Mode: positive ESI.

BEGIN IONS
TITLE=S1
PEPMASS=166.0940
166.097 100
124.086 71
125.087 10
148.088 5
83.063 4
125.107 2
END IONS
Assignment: Not annotated. tR 9.0 min.

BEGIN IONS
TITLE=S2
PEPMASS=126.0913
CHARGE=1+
126.090 100 C7H12NO+ precursor
98.061 23 C5H8NO+ (loss of C2H4)
84.960 15
109.030 4
102.971 3
END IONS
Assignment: Ion formula C7H12NO+; adduct and structure open. Possibly formed in the source. (p = 0.94). tR 2.1 min.

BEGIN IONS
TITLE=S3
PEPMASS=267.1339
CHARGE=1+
134.096 100 C9H12N+ (loss of C4H7NO4)
191.071 45 C11H11O3+ (loss of C2H8N2O)
239.138 37 C12H19N2O3+ (loss of CO)
162.091 34 C10H12NO+ (loss of C3H7NO3)
267.131 32 C13H19N2O4+ precursor
197.128 22 C10H17N2O2+ (loss of C3H2O2)
249.126 20
161.107 17 C10H13N2+ (loss of C3H6O4)
192.071 14
179.117 12 C10H15N2O+ (loss of C3H4O3)
163.077 10
225.123 8 C11H17N2O3+ (loss of C2H2O)
183.051 7
163.099 6
152.072 6
233.086 6
160.995 5
130.052 5
132.056 5
135.103 5
191.042 5
122.019 4
173.083 4
183.027 4
243.052 4
250.125 4
85.064 4 C5H9O+ (loss of C8H10N2O3)
231.141 4
END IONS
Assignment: Ion formula C13H19N2O4+; adduct and structure open. Likely class: Carboxylic acids and derivatives. (p = 0.94). tR 3.1 min.
Structure candidates for C13H18N2O4 [M+H]+, most likely first: 0.13 CC(=O)NC(CCCCn1cccc1C=O)C(=O)O (in silico); 0.87 other

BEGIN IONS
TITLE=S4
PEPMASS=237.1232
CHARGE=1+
175.123 100 C11H15N2+ (loss of CH2O3)
148.111 81 C10H14N+ (loss of C2H3NO3)
237.125 35 C12H17N2O3+ precursor
218.081 13
135.098 12
158.094 12
176.107 11 C11H14NO+ (loss of CH3NO2)
137.105 11
204.056 11
213.916 11
99.055 11 C4H7N2O+ (loss of C8H10O2)
84.079 10
149.120 10 C10H15N+•
176.126 10
205.027 10
219.115 10
131.088 9
149.058 9
193.116 9
232.134 9
93.070 9 C7H9+ (loss of C5H8N2O3)
147.104 9
133.053 9
156.121 9
131.045 8 C4H7N2O3+ (loss of C8H10)
139.088 8
192.059 8
98.097 8 C6H12N+ (loss of C6H5NO3)
END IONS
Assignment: Ion formula C12H17N2O3+; adduct and structure open. (p = 0.97). tR 2.1 min.
Structure candidates for C12H18N2O4 [M+H-H2O]+, most likely first: 0.30 pyrraline, NC(CCCCn1c(C=O)ccc1CO)C(=O)O; 0.70 other

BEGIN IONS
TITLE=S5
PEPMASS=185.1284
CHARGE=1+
185.128 100 C9H17N2O2+ precursor
126.091 59 C7H12NO+ (loss of C2H5NO)
143.118 17 C7H15N2O+ (loss of C2H2O)
125.107 16 C7H13N2+ (loss of C2H4O2)
127.095 5
100.076 3 C5H10NO+ (loss of C4H7NO)
98.061 3
END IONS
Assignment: Ion formula C9H17N2O2+; adduct and structure open. (p = 1.00). tR 2.1 min.

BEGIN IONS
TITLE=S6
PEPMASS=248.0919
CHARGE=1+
130.050 100 C5H8NO3+ (loss of C8H6O)
136.075 58 C8H10NO+ (loss of C5H4O3)
84.045 31 C4H6NO+ (loss of C9H8O3)
91.054 21 C7H7+ (loss of C6H7NO4)
83.061 13
131.052 8
129.067 7
102.053 4
85.050 4
111.054 4
220.110 4
103.057 3
129.102 3
169.156 3
219.121 3
162.971 3
201.017 3
END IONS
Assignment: Ion formula C13H14NO4+; adduct and structure open. This ion alone may not settle the call. (p = 0.97). tR 2.4 min.

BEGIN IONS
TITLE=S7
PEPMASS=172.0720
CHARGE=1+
130.060 100 C4H8N3O2+ (loss of C2H2O)
172.069 22 C6H10N3O3+ precursor
90.976 6
131.063 4
132.065 3
END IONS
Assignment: Likely formula C6H9N3O3 ([M+H]+, ion C6H10N3O3+). (p = 0.91). tR 9.3 min.

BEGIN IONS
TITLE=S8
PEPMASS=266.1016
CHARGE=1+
130.050 100 C5H8NO3+ (loss of C8H8O2)
148.060 60 C5H10NO4+ (loss of C8H6O)
91.054 28 C7H7+ benzyl/tropylium
84.044 21 C4H6NO+ (loss of C9H10O4)
266.100 20 C13H16NO5+ precursor
102.055 17 C4H8NO2+ (loss of C9H8O3)
131.052 7
220.094 6
248.094 5
92.059 5
149.064 4
END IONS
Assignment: C13H15NO5, seen as [M+H]+. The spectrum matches N-Phenylacetylglutamic acid, O=C(O)CCC(NC(=O)Cc1ccccc1)C(=O)O (MSI level 2). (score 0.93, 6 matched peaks). tR 2.7 min.

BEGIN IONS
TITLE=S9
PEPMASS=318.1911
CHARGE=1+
318.192 100 C15H28NO6+ precursor
157.086 43 C8H13O3+ (loss of C7H15NO3)
85.028 21 C4H5O2+
175.095 13
83.085 12 C6H11+
216.112 12
259.125 12
111.080 10 C7H11O+
144.101 10 C7H14NO2+ (loss of C8H14O4)
266.086 10
241.108 9 C12H17O5+ (loss of C3H11NO)
132.103 9
301.122 9
119.054 8
187.109 8
84.959 8
189.053 8
316.207 7
255.156 7
286.927 7
107.086 7 C8H11+
86.093 7
280.046 7
316.100 6
130.062 6
203.106 6 C13H15O2+ (loss of C2H13NO4)
93.067 6
192.047 6
END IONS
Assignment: Level 3: CAR 8:1;O2 | C15H27NO6 | [M+H]+. tR 2.7 min.

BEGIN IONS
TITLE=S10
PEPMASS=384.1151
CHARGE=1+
252.072 100 C9H10N5O4+ (loss of C5H8O4)
384.114 78 C14H18N5O8+ precursor
162.077 24
253.075 15
192.051 14 C7H6N5O2+ (loss of C7H12O6)
188.055 12
234.061 10
206.066 10
136.065 6
382.184 6
167.053 5
148.058 5
205.046 4
253.042 3
END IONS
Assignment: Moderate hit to S-N6-succinyladenosine, O=C(O)CC(Nc1ncnc2c1ncn2C1OC(CO)C(O)C1O)C(=O)O; C14H17N5O8 as [M+H]+. The formula is firmer than the structure. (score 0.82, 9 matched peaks). tR 2.1 min.

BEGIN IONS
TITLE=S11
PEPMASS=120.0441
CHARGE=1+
120.045 100 C7H6NO+ precursor
92.048 15 C6H6N+ (loss of CO)
100.111 7
78.986 5
END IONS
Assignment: Likely formula C7H5NO ([M+H]+, ion C7H6NO+). (p = 0.95). tR 1.6 min.
Structure candidates for C7H5NO [M+H]+, most likely first: 0.30 2-Hydroxybenzonitrile, N#Cc1ccccc1O; 0.07 Anthranil, c1ccc2nocc2c1; 0.06 4-Hydroxybenzonitrile, N#Cc1ccc(O)cc1; 0.05 Benzisoxazole, c1ccc2oncc2c1; 0.52 other

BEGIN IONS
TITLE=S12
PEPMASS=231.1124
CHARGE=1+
158.095 100 C11H12N+ (loss of C2H3NO2)
214.085 36 C13H12NO2+ (loss of NH3)
231.111 18 C13H15N2O2+ precursor
130.068 16
159.093 15
168.081 14 C12H10N+ (loss of CH5NO2)
197.074 13
157.074 12
146.057 12
188.071 11 C11H10NO2+ (loss of C2H5N)
115.049 9
185.109 7
144.064 7
137.064 6
218.060 6
127.085 6 C6H11N2O+ (loss of C7H4O)
143.070 6
144.084 6
171.088 6
200.127 6
191.972 6
206.998 6
154.055 5
187.111 5
212.093 5
142.062 5
198.211 5
212.147 5
END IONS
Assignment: Likely formula C13H14N2O2 ([M+H]+, ion C13H15N2O2+). (p = 0.91). tR 2.5 min.
Structure candidates for C13H14N2O2 [M+H]+, most likely first: 0.31 Tetrahydroharman-3-carboxylic acid, CC1NC(C(=O)O)Cc2c1[nH]c1ccccc21; 0.69 other

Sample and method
Organism or sample type: Homo sapiens
Acquired on: maXis impact HD
Material: stool (fecal swab)
Method: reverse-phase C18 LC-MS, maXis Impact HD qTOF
Extract: 90% ethanol-water
Dataset: American Gut Phase 1 - Metabolomics
Keywords: human, stool, fecal, metabolome
Accession: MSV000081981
